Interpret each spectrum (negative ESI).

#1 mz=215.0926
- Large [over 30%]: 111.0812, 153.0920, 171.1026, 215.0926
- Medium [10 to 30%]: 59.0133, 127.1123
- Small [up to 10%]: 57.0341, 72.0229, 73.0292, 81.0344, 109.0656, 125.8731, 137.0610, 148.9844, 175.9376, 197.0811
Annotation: Likely formula C10H16O5 ([M-H]-, ion C10H15O5-).
Peak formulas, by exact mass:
- 215.0926: precursor
- 171.1026: C9H15O3-
- 153.0920: C9H13O2-
- 127.1123: C8H15O-
- 111.0812: C7H11O-
- 109.0656: C7H9O-
- 73.0292: C3H5O2-
- 59.0133: C2H3O2-

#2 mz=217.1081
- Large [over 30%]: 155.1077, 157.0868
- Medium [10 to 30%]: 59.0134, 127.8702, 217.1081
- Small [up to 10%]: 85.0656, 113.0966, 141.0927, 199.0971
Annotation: Ion formula C10H17O5-; adduct and structure open.
Peak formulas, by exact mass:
- 217.1081: precursor
- 199.0971: C10H15O4-
- 157.0868: C8H13O3-
- 155.1077: C9H15O2-
- 59.0134: C2H3O2-

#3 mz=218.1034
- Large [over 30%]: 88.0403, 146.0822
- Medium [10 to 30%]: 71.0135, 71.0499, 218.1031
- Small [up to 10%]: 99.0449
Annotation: Putatively pantothenic acid (C9H17NO5, [M-H]-): CC(C)(CO)C(O)C(=O)NCCC(=O)O. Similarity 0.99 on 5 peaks.
Peak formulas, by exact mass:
- 218.1031: precursor
- 146.0822: C6H12NO3- (piece *NC(=O)C(O)C(C)(C)CO)
- 99.0449: C5H7O2-
- 88.0403: C3H6NO2-
- 71.0499: C4H7O- (piece *C(C)(C)CO)
- 71.0135: C3H3O2-

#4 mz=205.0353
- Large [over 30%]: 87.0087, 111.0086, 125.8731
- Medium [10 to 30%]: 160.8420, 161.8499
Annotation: Likely formula C7H10O7 ([M-H]-, ion C7H9O7-).
Peak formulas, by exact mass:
- 111.0086: C5H3O3-
- 87.0087: C3H3O3-
Candidates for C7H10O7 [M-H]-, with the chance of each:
- 3-Hydroxy-3-(methoxycarbonyl)pentanedioic acid, COC(=O)C(O)(CC(=O)O)CC(=O)O (0.12)
- 2-hydroxy-2-(2-methoxy-2-oxoethyl)butanedioic acid, COC(=O)CC(O)(CC(=O)O)C(=O)O (0.07)
- 2-methoxypropane-1,2,3-tricarboxylic acid, COC(CC(=O)O)(CC(=O)O)C(=O)O (0.03)
- something else (0.78)

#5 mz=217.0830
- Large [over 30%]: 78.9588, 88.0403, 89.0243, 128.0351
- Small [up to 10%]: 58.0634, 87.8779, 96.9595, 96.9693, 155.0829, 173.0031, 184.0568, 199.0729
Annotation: Ion formula C8H13N2O5-; adduct and structure open.
Peak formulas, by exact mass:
- 199.0729: C8H11N2O4-
- 155.0829: C7H11N2O2-
- 128.0351: C5H6NO3-
- 89.0243: C3H5O3-
- 88.0403: C3H6NO2-

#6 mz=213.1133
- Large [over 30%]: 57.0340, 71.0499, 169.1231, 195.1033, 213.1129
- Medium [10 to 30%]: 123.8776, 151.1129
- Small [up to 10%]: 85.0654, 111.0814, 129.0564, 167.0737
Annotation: Likely formula C11H18O4 ([M-H]-, ion C11H17O4-).
Peak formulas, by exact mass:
- 213.1129: precursor
- 195.1033: C11H15O3-
- 169.1231: C10H17O2-
- 151.1129: C10H15O-
- 129.0564: C6H9O3-
- 111.0814: C7H11O-
- 85.0654: C5H9O-
- 71.0499: C4H7O-
- 57.0340: C3H5O-

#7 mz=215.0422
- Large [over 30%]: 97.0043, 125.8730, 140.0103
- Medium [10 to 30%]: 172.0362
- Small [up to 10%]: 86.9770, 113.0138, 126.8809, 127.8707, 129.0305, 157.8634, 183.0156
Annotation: Likely formula C6H8N4O5 ([M-H]-, ion C6H7N4O5-).
Peak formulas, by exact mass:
- 172.0362: C5H6N3O4-
- 140.0103: C4H2N3O3-
- 97.0043: C3HN2O2-

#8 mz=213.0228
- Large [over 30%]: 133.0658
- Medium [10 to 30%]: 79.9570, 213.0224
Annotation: Likely formula C9H10O4S ([M-H]-, ion C9H9O4S-).
Peak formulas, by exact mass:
- 213.0224: precursor
- 133.0658: C9H9O-
Candidates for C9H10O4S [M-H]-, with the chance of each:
- (4-prop-1-enylphenyl) hydrogen sulfate, CC=Cc1ccc(OS(=O)(=O)O)cc1 (in silico) (0.13)
- something else (0.87)

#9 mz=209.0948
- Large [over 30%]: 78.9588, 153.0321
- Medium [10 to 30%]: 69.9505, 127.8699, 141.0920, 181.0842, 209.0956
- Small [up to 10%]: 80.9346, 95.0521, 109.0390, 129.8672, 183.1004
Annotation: Likely formula C8H19O4P ([M-H]-, ion C8H18O4P-).
Peak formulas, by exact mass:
- 209.0956: precursor
- 153.0321: C4H10O4P-
- 78.9588: O3P-
Candidates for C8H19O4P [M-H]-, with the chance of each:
- Di-n-butyl phosphate, CCCCOP(=O)(O)OCCCC (0.33)
- ditert-butyl hydrogen phosphate, CC(C)(C)OP(=O)(O)OC(C)(C)C (0.10)
- bis(2-methylpropyl) hydrogen phosphate, CC(C)COP(=O)(O)OCC(C)C (0.04)
- something else (0.53)

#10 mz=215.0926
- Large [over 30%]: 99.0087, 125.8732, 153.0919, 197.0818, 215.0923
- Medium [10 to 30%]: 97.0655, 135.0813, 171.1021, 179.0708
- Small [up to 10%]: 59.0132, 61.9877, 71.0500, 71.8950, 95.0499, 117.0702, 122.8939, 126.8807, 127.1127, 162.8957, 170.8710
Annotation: Level 3: related to the [M-H]- ion of 4-Oxododecanedioic acid, O=C(O)CCCCCCCC(=O)CCC(=O)O, with -C2H4 (-28.0313 Da). That gives C10H16O5 ([M-H]-). Likely change: C2H4 fewer (chain two carbons shorter). The scaffold is a hypothesis. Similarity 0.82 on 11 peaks.
Peak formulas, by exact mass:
- 215.0923: precursor
- 197.0818: C10H13O4-
- 179.0708: C10H11O3-
- 171.1021: C9H15O3-
- 153.0919: C9H13O2-
- 135.0813: C9H11O-
- 127.1127: C8H15O-
- 99.0087: C4H3O3-
- 97.0655: C6H9O-
- 95.0499: C6H7O-
- 71.0500: C4H7O-
- 59.0132: C2H3O2-

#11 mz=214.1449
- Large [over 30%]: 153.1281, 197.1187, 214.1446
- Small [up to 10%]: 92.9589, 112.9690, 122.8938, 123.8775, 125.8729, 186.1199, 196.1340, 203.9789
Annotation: Likely formula C11H21NO3 ([M-H]-, ion C11H20NO3-).
Peak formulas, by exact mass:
- 214.1446: precursor
- 197.1187: C11H17O3-
- 196.1340: C11H18NO2-
- 153.1281: C10H17O-
Candidates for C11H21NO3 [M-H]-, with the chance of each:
- 11-amino-11-oxoundecanoic acid, NC(=O)CCCCCCCCCC(=O)O (in silico) (0.15)
- something else (0.85)

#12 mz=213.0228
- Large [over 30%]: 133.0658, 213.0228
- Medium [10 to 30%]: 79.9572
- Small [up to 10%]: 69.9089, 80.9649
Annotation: Likely formula C9H10O4S ([M-H]-, ion C9H9O4S-).
Peak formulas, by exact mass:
- 213.0228: precursor
- 133.0658: C9H9O-
Candidates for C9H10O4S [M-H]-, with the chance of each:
- (4-prop-1-enylphenyl) hydrogen sulfate, CC=Cc1ccc(OS(=O)(=O)O)cc1 (in silico) (0.13)
- something else (0.87)

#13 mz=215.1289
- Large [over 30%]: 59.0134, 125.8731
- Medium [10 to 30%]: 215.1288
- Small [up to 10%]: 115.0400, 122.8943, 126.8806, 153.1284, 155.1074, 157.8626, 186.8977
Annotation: Likely formula C11H20O4 ([M-H]-, ion C11H19O4-).
Peak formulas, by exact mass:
- 215.1288: precursor
- 153.1284: C10H17O-
- 59.0134: C2H3O2-
Candidates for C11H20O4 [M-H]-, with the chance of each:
- 3-hydroxy-9-(oxiran-2-yl)nonanoic acid, O=C(O)CC(O)CCCCCCC1CO1 (0.45)
- CC(=O)CCCCCCC(O)CC(=O)O (in silico) (0.03)
- something else (0.52)

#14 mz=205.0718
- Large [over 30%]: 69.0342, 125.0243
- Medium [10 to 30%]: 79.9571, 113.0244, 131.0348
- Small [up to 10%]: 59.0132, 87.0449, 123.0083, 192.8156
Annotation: Ion formula C8H13O6-; adduct and structure open.
Peak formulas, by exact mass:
- 131.0348: C5H7O4-
- 125.0243: C6H5O3-
- 113.0244: C5H5O3-
- 87.0449: C4H7O2-
- 69.0342: C4H5O-

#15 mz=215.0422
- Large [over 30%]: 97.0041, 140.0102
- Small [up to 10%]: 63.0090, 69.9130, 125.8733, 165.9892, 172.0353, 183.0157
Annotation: Likely formula C6H8N4O5 ([M-H]-, ion C6H7N4O5-).
Peak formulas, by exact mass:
- 183.0157: C5H3N4O4-
- 140.0102: C4H2N3O3-
- 97.0041: C3HN2O2-

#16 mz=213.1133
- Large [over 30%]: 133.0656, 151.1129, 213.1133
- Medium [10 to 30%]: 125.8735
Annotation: Likely formula C11H18O4 ([M-H]-, ion C11H17O4-).
Peak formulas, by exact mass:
- 213.1133: precursor
- 151.1129: C10H15O-
- 133.0656: C9H9O-

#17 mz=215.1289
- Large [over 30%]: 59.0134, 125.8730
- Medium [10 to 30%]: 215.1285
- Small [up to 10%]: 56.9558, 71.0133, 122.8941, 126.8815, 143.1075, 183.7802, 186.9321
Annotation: Likely formula C11H20O4 ([M-H]-, ion C11H19O4-).
Peak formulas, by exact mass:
- 215.1285: precursor
- 59.0134: C2H3O2-
Candidates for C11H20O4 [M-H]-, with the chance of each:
- 3-hydroxy-9-(oxiran-2-yl)nonanoic acid, O=C(O)CC(O)CCCCCCC1CO1 (0.45)
- CC(=O)CCCCCCC(O)CC(=O)O (in silico) (0.03)
- something else (0.52)

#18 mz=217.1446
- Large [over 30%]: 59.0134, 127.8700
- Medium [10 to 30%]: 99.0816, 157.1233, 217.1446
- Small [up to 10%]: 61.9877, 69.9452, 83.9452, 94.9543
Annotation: Ion formula C11H21O4-; adduct and structure open.
Peak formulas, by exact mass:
- 217.1446: precursor
- 157.1233: C9H17O2-
- 99.0816: C6H11O-
- 59.0134: C2H3O2-
